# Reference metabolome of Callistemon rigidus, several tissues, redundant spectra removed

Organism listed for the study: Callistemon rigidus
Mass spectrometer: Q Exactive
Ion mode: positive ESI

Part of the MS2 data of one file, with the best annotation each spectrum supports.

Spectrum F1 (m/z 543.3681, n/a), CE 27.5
'55.055': 19 C4H7+
'67.055': 30 C5H7+
'79.055': 24 C6H7+
'81.071': 27 C6H9+
'91.055': 21 C7H7+
'93.070': 22 C7H9+
'95.086': 15 C7H11+
'105.070': 21 C8H9+
'107.086': 16 C8H11+
'119.086': 15 C9H11+
'129.070': 12 C10H9+
'131.086': 20 C10H11+
'133.101': 12 C10H13+
'143.086': 12 C11H11+
'145.101': 16 C11H13+
'157.101': 10 C12H13+
'525.359': 19 C33H49O5+ (loss of H2O)
'543.369': 100 C33H51O6+ (precursor)
Call: Composition C33H51O6+; not identified further. Confidence 0.98.

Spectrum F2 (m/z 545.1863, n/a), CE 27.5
'85.029': 4 C4H5O2+
'217.050': 4 C12H9O4+
'233.081': 50 C13H13O4+
'234.088': 19 C13H14O4+•
'245.081': 10 C14H13O4+
'247.096': 8 C14H15O4+
'263.091': 66 C14H15O5+
'273.112': 13 C16H17O4+
'287.091': 16 C16H15O5+
'293.102': 5 C15H17O6+
'301.107': 6 C17H17O5+
'317.102': 11 C17H17O6+
'329.102': 8
'347.112': 19 C18H19O7+
'365.123': 21 C18H21O8+
'383.133': 100 C18H23O9+
'384.137': 5
'545.185': 7 C24H33O14+ (precursor)
Call: Ion C24H33O14+, likely [M+H]+ of C24H32O14; structure open. Confidence 1.00.

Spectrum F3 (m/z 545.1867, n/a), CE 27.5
'69.034': 6 C4H5O+
'85.029': 20 C4H5O2+
'97.029': 5 C5H5O2+
'217.086': 11 C13H13O3+
'233.081': 59 C13H13O4+
'234.088': 8
'245.081': 9 C14H13O4+
'259.097': 11 C15H15O4+
'263.091': 100 C14H15O5+
'273.112': 6 C16H17O4+
'287.091': 24 C16H15O5+
'299.091': 9 C17H15O5+
'311.091': 6
'317.102': 16 C17H17O6+
'329.102': 11
'347.112': 11 C18H19O7+
'365.123': 20 C18H21O8+
'383.134': 8 C18H23O9+
Call: Ion C24H33O14+, likely [M+H]+ of C24H32O14; structure open. Confidence 0.98.

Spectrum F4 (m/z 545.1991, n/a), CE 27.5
'185.042': 2 C6H10NaO5+
'201.052': 45 C10H10NaO3+
'202.060': 19 C10H11NaO3+•
'203.067': 1
'364.113': 13 C16H21NaO8+•
'365.120': 4 C16H22NaO8+
'383.146': 5 C20H24NaO6+
'545.199': 100 C26H34NaO11+ (precursor)
Call: Ion C26H34NaO11+, likely [M+Na]+ of C26H34O11; structure open. Likely class: Lignan glycosides. Confidence 0.97.

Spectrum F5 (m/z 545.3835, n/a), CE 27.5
'55.055': 49 C4H7+
'67.055': 100 C5H7+
'79.055': 67 C6H7+
'81.034': 39 C5H5O+
'81.071': 82 C6H9+
'91.055': 57 C7H7+
'93.070': 56 C7H9+
'95.050': 32 C6H7O+
'95.086': 55 C7H11+
'97.102': 31 C7H13+
'105.070': 50 C8H9+
'107.086': 45 C8H11+
'109.102': 37 C8H13+
'119.086': 37 C9H11+
'131.086': 35 C10H11+
'133.101': 31 C10H13+
'527.374': 49 C33H51O5+ (loss of H2O)
'545.384': 93 C33H53O6+ (precursor)
Call: Composition C33H53O6+; not identified further. Confidence 0.94.

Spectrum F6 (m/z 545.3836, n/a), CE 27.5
'55.055': 50 C4H7+
'67.055': 95 C5H7+
'79.055': 68 C6H7+
'81.034': 45 C5H5O+
'81.071': 95 C6H9+
'83.086': 33 C6H11+
'91.055': 56 C7H7+
'93.070': 60 C7H9+
'95.050': 31 C6H7O+
'95.086': 57 C7H11+
'105.070': 48 C8H9+
'107.086': 44 C8H11+
'109.102': 38 C8H13+
'119.086': 42 C9H11+
'131.086': 41 C10H11+
'133.101': 31 C10H13+
'527.373': 62 C33H51O5+ (loss of H2O)
'545.384': 100 C33H53O6+ (precursor)
Call: Composition C33H53O6+; not identified further. Confidence 0.94.

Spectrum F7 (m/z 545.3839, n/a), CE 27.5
'55.055': 39 C4H7+
'67.055': 88 C5H7+
'79.055': 84 C6H7+
'81.034': 58 C5H5O+
'81.071': 86 C6H9+
'85.029': 32 C4H5O2+
'91.055': 70 C7H7+
'93.070': 84 C7H9+
'95.050': 37 C6H7O+
'95.086': 54 C7H11+
'105.070': 52 C8H9+
'107.086': 36 C8H11+
'119.086': 37 C9H11+
'121.101': 39 C9H13+
'131.086': 30 C10H11+
'193.122': 58 C12H17O2+
'211.133': 59 C12H19O3+
'545.384': 100 C33H53O6+ (precursor)
Call: Composition C33H53O6+; not identified further. Confidence 0.94.

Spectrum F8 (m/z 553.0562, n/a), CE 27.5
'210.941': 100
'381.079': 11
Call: Not annotated.

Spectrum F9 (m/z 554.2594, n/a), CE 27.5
'81.071': 7 C6H9+
'85.029': 12 C4H5O2+
'91.055': 20 C7H7+
'97.029': 7 C5H5O2+
'105.070': 8 C8H9+
'107.050': 8 C7H7O+
'119.049': 24 C8H7O+
'127.039': 9 C6H7O3+
'137.060': 19 C8H9O2+
'151.076': 11 C9H11O2+
'153.018': 100 C7H5O4+
'163.076': 11 C10H11O2+
'167.070': 21 C9H11O3+
'171.029': 14 C7H7O5+
'178.099': 40 C11H14O2+•
'179.070': 38 C10H11O3+
'315.072': 15 C13H15O9+
'357.169': 13 C21H25O5+
Call: Ion C27H40NO11+, likely [M+NH4]+ of C27H36O11; structure open. Confidence 0.95.

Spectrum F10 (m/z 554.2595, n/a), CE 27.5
'79.055': 4
'103.055': 4
'105.070': 5 C8H9+
'107.049': 40 C7H7O+
'115.054': 3
'135.080': 13 C9H11O+
'154.062': 3
'163.075': 17 C10H11O2+
'167.070': 19 C9H11O3+
'180.078': 4
'195.102': 100 C11H15O3+
'196.105': 3
'203.106': 4
'235.133': 21 C14H19O3+
Call: Ion C27H40NO11+, likely [M+NH4]+ of C27H36O11; structure open. Confidence 0.95.

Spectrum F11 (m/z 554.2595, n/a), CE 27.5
'95.050': 12 C6H7O+
'107.050': 32 C7H7O+
'123.044': 14 C7H7O2+
'137.060': 76 C8H9O2+
'143.086': 20 C11H11+
'151.039': 21 C8H7O3+
'151.075': 20 C9H11O2+
'153.055': 12 C8H9O3+
'167.070': 92 C9H11O3+
'171.081': 33 C12H11O+
'181.086': 63 C10H13O3+
'188.083': 20 C12H12O2+•
'195.102': 17 C11H15O3+
'203.107': 100 C13H15O2+
'221.117': 49 C13H17O3+
'251.128': 41 C14H19O4+
'357.169': 47 C21H25O5+
'375.180': 22 C21H27O6+
Call: Ion C27H40NO11+, likely [M+NH4]+ of C27H36O11; structure open. Likely class: Lignan glycosides. Confidence 1.00.

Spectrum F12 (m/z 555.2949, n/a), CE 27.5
'79.055': 30 C6H7+
'81.071': 41 C6H9+
'91.055': 24 C7H7+
'109.065': 33 C7H9O+
'113.060': 14 C6H9O2+
'139.112': 14 C9H15O+
'165.091': 15 C10H13O2+
'193.086': 34 C11H13O3+
'205.086': 16 C12H13O3+
'211.096': 49 C11H15O4+
'231.101': 26 C14H15O3+
'237.148': 26 C14H21O3+
'249.112': 20 C14H17O4+
'283.132': 19 C18H19O3+
'301.143': 39 C18H21O4+
'319.154': 94 C18H23O5+
'373.201': 31 C22H29O5+
'555.295': 100 C32H43O8+ (precursor)
Call: Composition C32H43O8+; not identified further. Confidence 0.99.
